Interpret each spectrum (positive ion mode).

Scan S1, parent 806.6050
387.2874|1.00 <C25H39O3+>
184.0726|0.35 <C5H15NO4P+>
420.3204|0.24 <C22H47NO4P+>
361.2703|0.16
677.2115|0.12
218.9422|0.12
95.0856|0.11 <C7H11+>
ID: Ion formula C47H85NO7P+; adduct and structure open. Class: Glycerophospholipids.

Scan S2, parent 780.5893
361.2725|1.00 <C23H37O3+>
420.3215|0.36 <C22H47NO4P+>
203.1794|0.17 <C15H23+>
335.3319|0.14
269.2259|0.11 <C20H29+>
95.0852|0.11 <C7H11+>
119.0855|0.09 <C9H11+>
134.8627|0.08
366.2202|0.08 <C27H28N+>
459.8234|0.08
100.0091|0.07
ID: Ion formula C45H83NO7P+; adduct and structure open. Class: Glycerophospholipids.

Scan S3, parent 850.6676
184.0726|1.00 <C5H15NO4P+>
365.9738|0.18
626.9655|0.15
588.8615|0.15
196.0038|0.14
263.9514|0.13
ID: Level 3: PC O-42:5 | C50H92NO7P | [M+H]+.

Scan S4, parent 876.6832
184.0726|1.00 <C5H15NO4P+>
803.4772|0.07
69.9987|0.06
248.1276|0.06 <C14H18NO3+>
365.3464|0.06
ID: Lipid: PC O-44:6 (C52H94NO7P, [M+H]+).

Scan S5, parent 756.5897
365.3032|1.00 <C23H41O3+>
337.2723|0.43 <C21H37O3+>
446.4502|0.34
392.2936|0.22 <C27H38NO+>
615.5677|0.19 <C41H75O3+>
393.3366|0.15 <C25H45O3+>
496.8088|0.13
458.7309|0.12
68.9187|0.09
52.9830|0.08
ID: Likely formula C43H82NO7P ([M+H]+, ion C43H83NO7P+). Class: Glycerophospholipids.

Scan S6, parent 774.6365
184.0726|1.00 <C5H15NO4P+>
774.6341|0.08 <precursor>
ID: Lipid: PC O-36:1 (C44H88NO7P, [M+H]+).

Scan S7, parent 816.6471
184.0727|1.00 <C5H15NO4P+>
816.6449|0.07 <precursor>
ID: Likely formula C46H90NO8P ([M+H]+, ion C46H91NO8P+). Class: Glycerophospholipids.

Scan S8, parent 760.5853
184.0728|1.00 <C5H15NO4P+>
519.7905|0.08
760.5792|0.06 <precursor>
198.2474|0.05
129.8290|0.05
105.9012|0.05
ID: phosphatidylcholine; PC 34:1; C42H82NO8P; [M+H]+.

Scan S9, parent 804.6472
184.0727|1.00 <C5H15NO4P+>
804.6440|0.09 <precursor>
616.1245|0.08
445.3333|0.06
269.7181|0.06
101.0662|0.06
186.8490|0.05
ID: [M+H]+ of PC 37:0, C45H90NO8P (rule-based lipid annotation).

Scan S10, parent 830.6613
184.0727|1.00 <C5H15NO4P+>
268.0352|0.08
264.3270|0.07
302.8401|0.07
365.7095|0.07
402.8574|0.06
ID: [M+H]+ of PC 39:1, C47H92NO8P (rule-based lipid annotation). Sum composition; the individual chains are not resolved.

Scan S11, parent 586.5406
313.2724|1.00 <C19H37O3+>
551.5018|0.43 <C35H67O4+ loss of H2O + NH3>
ID: Fragments are those of a diacylglycerol. Mass fits DG 16:0_16:0, C35H68O5, as [M+NH4]+. Branching and the place of the chain on the backbone are not determined.

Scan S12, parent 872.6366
687.6265|1.00 <C45H83O4+>
382.8634|0.23
566.2458|0.09
643.2186|0.08
275.7621|0.07
60.9080|0.06
ID: Level 3: PS 42:2 | C48H90NO10P | [M+H]+.

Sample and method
Organism: Homo sapiens
Instrument: Thermo Q Exactive Orbitrap
Genotype: THEM6 overexpression
Material: prostate cancer cells
Strain: CWR22res
Extract: butanol-methanol 1:1
Sample metadata: condition: CWR22res_T6_OE; chromatography: Reversed phase; Acquity CSH C18 (100 x 2.1mm, 1.7um)
Study: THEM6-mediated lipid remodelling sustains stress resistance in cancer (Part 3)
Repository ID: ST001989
